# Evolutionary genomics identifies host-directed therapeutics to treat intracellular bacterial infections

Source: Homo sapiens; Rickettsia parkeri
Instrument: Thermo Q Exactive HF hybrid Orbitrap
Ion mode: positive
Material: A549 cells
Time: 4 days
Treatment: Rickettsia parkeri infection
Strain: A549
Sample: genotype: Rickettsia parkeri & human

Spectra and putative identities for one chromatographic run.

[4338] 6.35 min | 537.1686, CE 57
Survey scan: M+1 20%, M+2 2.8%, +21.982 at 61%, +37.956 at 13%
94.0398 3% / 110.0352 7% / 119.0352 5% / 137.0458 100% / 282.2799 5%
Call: The ion is C20H25N8O10+. Likely class: Purine nucleosides.
Candidates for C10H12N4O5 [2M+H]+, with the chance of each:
Inosine, O=c1nc[nH]c2c1ncn2C1OC(CO)C(O)C1O 30%
none of these 70%
Assigned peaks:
m/z 110.0352 C4H4N3O+
m/z 119.0352 C5H3N4+
m/z 137.0458 C5H5N4O+

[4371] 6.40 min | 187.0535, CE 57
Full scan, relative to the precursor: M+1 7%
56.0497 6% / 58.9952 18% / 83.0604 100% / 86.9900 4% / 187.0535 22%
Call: The ion is C7H11N2O2S+.
Candidates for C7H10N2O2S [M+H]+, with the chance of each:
CC=C(N)C1=NC(C(=O)O)CS1 41%
O=C(O)C(CS)Nc1ccc[nH]1 (in silico) 5%
none of these 54%
Assigned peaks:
m/z 56.0497 C3H6N+
m/z 58.9952 C2H3S+
m/z 83.0604 C4H7N2+
m/z 86.9900 C3H3OS+
m/z 187.0535 precursor

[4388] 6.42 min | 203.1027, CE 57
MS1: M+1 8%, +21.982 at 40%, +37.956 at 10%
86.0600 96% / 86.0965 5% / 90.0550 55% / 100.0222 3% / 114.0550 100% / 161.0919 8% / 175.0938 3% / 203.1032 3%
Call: The ion is C8H15N2O4+. Likely class: Carboxylic acids and derivatives.
Assigned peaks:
m/z 86.0600 C4H8NO+
m/z 86.0965 C5H12N+
m/z 90.0550 C3H8NO2+
m/z 114.0550 C5H8NO2+ loss of C3H7NO2
m/z 161.0919 C6H13N2O3+ loss of C2H2O
m/z 203.1032 precursor

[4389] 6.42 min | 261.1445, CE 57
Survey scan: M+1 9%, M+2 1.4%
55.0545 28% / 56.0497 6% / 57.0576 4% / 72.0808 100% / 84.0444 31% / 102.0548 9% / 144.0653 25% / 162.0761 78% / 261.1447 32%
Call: Ion C11H21N2O5+, likely [M+H]+ of C11H20N2O5; structure open. Likely class: Carboxylic acids and derivatives.
Assigned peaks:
m/z 55.0545 C4H7+
m/z 56.0497 C3H6N+
m/z 72.0808 C4H10N+
m/z 84.0444 C4H6NO+
m/z 102.0548 C4H8NO2+
m/z 144.0653 C6H10NO3+
m/z 162.0761 C6H12NO4+ loss of C5H9NO
m/z 261.1447 precursor

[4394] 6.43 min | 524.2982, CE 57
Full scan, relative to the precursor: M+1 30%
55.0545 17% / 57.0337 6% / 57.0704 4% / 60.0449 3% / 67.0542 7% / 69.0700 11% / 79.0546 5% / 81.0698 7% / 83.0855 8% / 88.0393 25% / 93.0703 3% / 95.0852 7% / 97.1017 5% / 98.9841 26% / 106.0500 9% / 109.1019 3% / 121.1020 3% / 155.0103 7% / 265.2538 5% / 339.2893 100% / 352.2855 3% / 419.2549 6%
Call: [M+H]+ of C24H46NO9P. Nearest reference: LPS 18:1; the fit is partial.
Assigned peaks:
m/z 81.0698 C6H9+
m/z 88.0393 C3H6NO2+
m/z 93.0703 C7H9+
m/z 98.9841 H4O4P+
m/z 106.0500 C3H8NO3+
m/z 109.1019 C8H13+
m/z 121.1020 C9H13+
m/z 155.0103 C3H8O5P+
m/z 339.2893 C21H39O3+
m/z 352.2855 C21H38NO3+

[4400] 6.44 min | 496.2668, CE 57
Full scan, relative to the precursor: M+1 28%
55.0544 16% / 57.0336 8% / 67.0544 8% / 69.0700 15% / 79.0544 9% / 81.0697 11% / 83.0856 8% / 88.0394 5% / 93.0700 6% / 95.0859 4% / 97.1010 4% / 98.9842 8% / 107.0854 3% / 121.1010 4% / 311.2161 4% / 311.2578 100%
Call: The ion is C22H43NO9P+. Likely class: Glycerophospholipids.
Assigned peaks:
m/z 55.0544 C4H7+
m/z 57.0336 C3H5O+
m/z 67.0544 C5H7+
m/z 69.0700 C5H9+
m/z 79.0544 C6H7+
m/z 81.0697 C6H9+
m/z 83.0856 C6H11+
m/z 88.0394 C3H6NO2+
m/z 93.0700 C7H9+
m/z 98.9842 H4O4P+
m/z 121.1010 C9H13+
m/z 311.2578 C19H35O3+

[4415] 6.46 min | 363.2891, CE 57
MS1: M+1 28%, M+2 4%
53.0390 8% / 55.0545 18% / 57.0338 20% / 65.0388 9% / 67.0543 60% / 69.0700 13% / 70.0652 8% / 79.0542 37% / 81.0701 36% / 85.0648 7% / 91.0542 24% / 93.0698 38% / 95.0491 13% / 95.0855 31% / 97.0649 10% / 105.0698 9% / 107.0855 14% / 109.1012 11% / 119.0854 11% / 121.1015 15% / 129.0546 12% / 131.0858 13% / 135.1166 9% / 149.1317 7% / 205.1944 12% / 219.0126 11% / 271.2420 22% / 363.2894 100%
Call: Formula only (level 4): ion C23H39O3+; adduct uncertain.
Assigned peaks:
m/z 53.0390 C4H5+
m/z 55.0545 C4H7+
m/z 57.0338 C3H5O+
m/z 65.0388 C5H5+
m/z 67.0543 C5H7+
m/z 69.0700 C5H9+
m/z 79.0542 C6H7+
m/z 81.0701 C6H9+
m/z 85.0648 C5H9O+
m/z 91.0542 C7H7+
m/z 93.0698 C7H9+
m/z 95.0491 C6H7O+
m/z 95.0855 C7H11+
m/z 97.0649 C6H9O+
m/z 105.0698 C8H9+
m/z 107.0855 C8H11+
m/z 109.1012 C8H13+
m/z 119.0854 C9H11+
m/z 121.1015 C9H13+
m/z 129.0546 C6H9O3+
m/z 131.0858 C10H11+
m/z 135.1166 C10H15+
m/z 149.1317 C11H17+
m/z 205.1944 C15H25+
m/z 271.2420 C20H31+ loss of C3H8O3
m/z 363.2894 precursor

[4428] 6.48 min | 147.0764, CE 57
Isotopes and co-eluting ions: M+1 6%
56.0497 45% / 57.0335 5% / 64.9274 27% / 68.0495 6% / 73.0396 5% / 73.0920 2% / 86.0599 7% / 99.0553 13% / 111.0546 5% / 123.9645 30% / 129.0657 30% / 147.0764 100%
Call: Ion C5H11N2O3+, likely [M+H]+ of C5H10N2O3; structure open.
Assigned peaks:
m/z 56.0497 C3H6N+ loss of C2H5NO3
m/z 57.0335 C3H5O+ loss of C2H6N2O2
m/z 68.0495 C4H6N+ loss of CH5NO3
m/z 73.0396 C2H5N2O+ loss of C3H6O2
m/z 86.0599 C4H8NO+ loss of CH3NO2
m/z 99.0553 C4H7N2O+ loss of CH4O2
m/z 111.0546 C5H7N2O+ loss of 2 H2O
m/z 129.0657 C5H9N2O2+ loss of H2O
m/z 147.0764 precursor

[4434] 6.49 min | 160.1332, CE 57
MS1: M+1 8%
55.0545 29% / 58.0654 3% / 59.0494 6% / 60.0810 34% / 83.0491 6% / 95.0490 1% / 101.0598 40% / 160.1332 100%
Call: The ion is C8H18NO2+.
Assigned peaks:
m/z 55.0545 C4H7+
m/z 58.0654 C3H8N+
m/z 59.0494 C3H7O+
m/z 60.0810 C3H10N+
m/z 83.0491 C5H7O+ loss of C3H11NO
m/z 101.0598 C5H9O2+ loss of C3H9N
m/z 160.1332 precursor

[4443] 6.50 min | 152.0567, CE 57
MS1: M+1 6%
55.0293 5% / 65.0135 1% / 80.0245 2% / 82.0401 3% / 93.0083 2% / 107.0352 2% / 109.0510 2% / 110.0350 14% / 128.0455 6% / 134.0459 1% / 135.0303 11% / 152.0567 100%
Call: guanine, C5H5N5O, [M+H]+, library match (level 2). SMILES Nc1nc(=O)c2[nH]cnc2[nH]1.
Assigned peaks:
m/z 55.0293 C2H3N2+ loss of C3H3N3O
m/z 65.0135 C3HN2+ loss of C2H5N3O
m/z 80.0245 C3H2N3+ loss of C2H4N2O
m/z 82.0401 C3H4N3+ loss of C2H2N2O
m/z 93.0083 C4HN2O+ loss of CH5N3
m/z 107.0352 C4H3N4+ loss of CH3NO
m/z 110.0350 C4H4N3O+ loss of CH2N2
m/z 135.0303 C5H3N4O+ loss of NH3
m/z 152.0567 precursor

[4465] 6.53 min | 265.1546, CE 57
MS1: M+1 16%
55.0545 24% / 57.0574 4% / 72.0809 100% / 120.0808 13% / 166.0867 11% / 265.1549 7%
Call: [M+H]+ of Valylphenylalanine (C14H20N2O3); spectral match. O=C(O)C(Cc1ccccc1)NC(=O)C(N)C(C)C. Compound class: Carboxylic acids and derivatives.
Assigned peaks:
m/z 55.0545 C4H7+
m/z 72.0809 C4H10N+ valine immonium
m/z 120.0808 C8H10N+ phenylalanine immonium
m/z 166.0867 C9H12NO2+ loss of C5H9NO
m/z 265.1549 precursor

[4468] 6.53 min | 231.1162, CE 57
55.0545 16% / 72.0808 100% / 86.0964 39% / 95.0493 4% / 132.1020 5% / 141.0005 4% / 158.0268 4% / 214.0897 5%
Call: The ion is C10H19N2O2S+.
Assigned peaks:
m/z 55.0545 C4H7+
m/z 72.0808 C4H10N+
m/z 86.0964 C5H12N+
m/z 132.1020 C6H14NO2+ loss of C4H5NS
m/z 214.0897 C10H16NO2S+ loss of NH3

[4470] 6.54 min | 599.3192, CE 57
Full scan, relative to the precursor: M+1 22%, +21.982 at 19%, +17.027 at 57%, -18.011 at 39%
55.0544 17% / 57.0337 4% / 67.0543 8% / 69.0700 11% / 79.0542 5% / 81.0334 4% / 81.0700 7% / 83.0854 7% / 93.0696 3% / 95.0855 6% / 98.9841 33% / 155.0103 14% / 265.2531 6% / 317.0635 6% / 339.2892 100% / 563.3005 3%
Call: [M+H]+ of LPI 18:1, C27H51O12P.
Assigned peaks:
m/z 55.0544 C4H7+
m/z 67.0543 C5H7+
m/z 69.0700 C5H9+
m/z 79.0542 C6H7+
m/z 81.0334 C5H5O+
m/z 81.0700 C6H9+
m/z 83.0854 C6H11+
m/z 95.0855 C7H11+
m/z 98.9841 H4O4P+
m/z 155.0103 C3H8O5P+
m/z 265.2531 C18H33O+
m/z 317.0635 C9H18O10P+
m/z 339.2892 C21H39O3+

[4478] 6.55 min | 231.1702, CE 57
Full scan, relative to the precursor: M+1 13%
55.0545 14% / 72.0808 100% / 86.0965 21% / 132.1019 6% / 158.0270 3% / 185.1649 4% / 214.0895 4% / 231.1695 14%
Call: The ion is C11H23N2O3+. Likely class: Carboxylic acids and derivatives.
Assigned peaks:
m/z 55.0545 C4H7+
m/z 72.0808 C4H10N+
m/z 86.0965 C5H12N+
m/z 132.1019 C6H14NO2+ loss of C5H9NO
m/z 231.1695 precursor

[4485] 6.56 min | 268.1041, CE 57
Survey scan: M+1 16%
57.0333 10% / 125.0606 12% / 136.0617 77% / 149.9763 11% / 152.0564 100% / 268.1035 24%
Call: Ion C10H14N5O4+, likely [M+H]+ of C10H13N5O4; structure open.
Candidates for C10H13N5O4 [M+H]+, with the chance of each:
Adenosine, Nc1ncnc2c1ncn2C1OC(CO)C(O)C1O 32%
Nc1nc(=O)c2ncn(C3OC(CO)CC3O)c2[nH]1 4%
none of these 64%
Assigned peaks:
m/z 57.0333 C3H5O+
m/z 125.0606 C7H9O2+
m/z 136.0617 C5H6N5+
m/z 152.0564 C5H6N5O+
m/z 268.1035 precursor

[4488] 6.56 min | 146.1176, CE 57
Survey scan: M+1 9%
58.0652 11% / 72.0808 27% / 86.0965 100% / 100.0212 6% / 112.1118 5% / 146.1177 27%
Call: The ion is C7H16NO2+.
Assigned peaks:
m/z 58.0652 C3H8N+ loss of C4H8O2
m/z 72.0808 C4H10N+ loss of C3H6O2
m/z 86.0965 C5H12N+ loss of C2H4O2
m/z 146.1177 precursor

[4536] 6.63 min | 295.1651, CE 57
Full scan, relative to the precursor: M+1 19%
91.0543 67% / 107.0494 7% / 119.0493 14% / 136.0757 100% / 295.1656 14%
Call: H-Tyr-Leu-OH, CC(C)CC(NC(=O)C(N)Cc1ccc(O)cc1)C(=O)O or a close isomer (C15H22N2O4, [M+H]+). Likely class: Carboxylic acids and derivatives.
Candidates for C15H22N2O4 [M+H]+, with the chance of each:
H-Tyr-Leu-OH, CC(C)CC(NC(=O)C(N)Cc1ccc(O)cc1)C(=O)O 40%
H-Tyr-Ile-OH, CCC(C)C(NC(=O)C(N)Cc1ccc(O)cc1)C(=O)O 9%
none of these 51%
Assigned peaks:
m/z 91.0543 C7H7+
m/z 107.0494 C7H7O+
m/z 119.0493 C8H7O+
m/z 136.0757 C8H10NO+
m/z 295.1656 precursor

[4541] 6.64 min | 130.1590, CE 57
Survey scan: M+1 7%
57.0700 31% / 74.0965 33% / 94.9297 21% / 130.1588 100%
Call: The ion is C8H20N+. Likely class: Organonitrogen compounds.
Assigned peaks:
m/z 57.0700 C4H9+ loss of C4H11N
m/z 74.0965 C4H12N+ loss of C4H8
m/z 130.1588 precursor

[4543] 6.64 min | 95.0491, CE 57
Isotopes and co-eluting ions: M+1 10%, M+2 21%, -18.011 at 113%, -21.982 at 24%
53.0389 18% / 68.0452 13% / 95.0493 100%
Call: The ion is C6H7O+. Possibly formed in the source.
Assigned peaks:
m/z 53.0389 C4H5+ loss of C2H2O
m/z 95.0493 precursor

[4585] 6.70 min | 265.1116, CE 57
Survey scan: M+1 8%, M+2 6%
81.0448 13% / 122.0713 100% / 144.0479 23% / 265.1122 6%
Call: The ion is C12H17N4OS+. Likely class: Diazines.
Assigned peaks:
m/z 81.0448 C4H5N2+
m/z 122.0713 C6H8N3+
m/z 144.0479 C6H10NOS+
m/z 265.1122 precursor

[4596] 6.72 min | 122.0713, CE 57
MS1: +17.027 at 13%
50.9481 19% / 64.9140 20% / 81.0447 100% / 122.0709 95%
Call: The ion is C6H8N3+.
Assigned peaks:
m/z 81.0447 C4H5N2+ loss of C2H3N
m/z 122.0709 precursor

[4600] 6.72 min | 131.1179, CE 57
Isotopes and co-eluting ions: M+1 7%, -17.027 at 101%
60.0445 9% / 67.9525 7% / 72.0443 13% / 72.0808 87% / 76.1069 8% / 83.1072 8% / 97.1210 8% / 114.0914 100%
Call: C6H14N2O, seen as [M+H]+; assigned to N-acetylputrescine, CC(=O)NCCCCN. Likely class: Carboximidic acids and derivatives.
Candidates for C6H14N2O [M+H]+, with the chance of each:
N-acetylputrescine, CC(=O)NCCCCN 99%
none of these 1%
Assigned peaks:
m/z 60.0445 C2H6NO+ loss of C4H9N
m/z 72.0443 C3H6NO+ loss of C3H9N
m/z 72.0808 C4H10N+ loss of C2H5NO
m/z 114.0914 C6H12NO+ loss of NH3
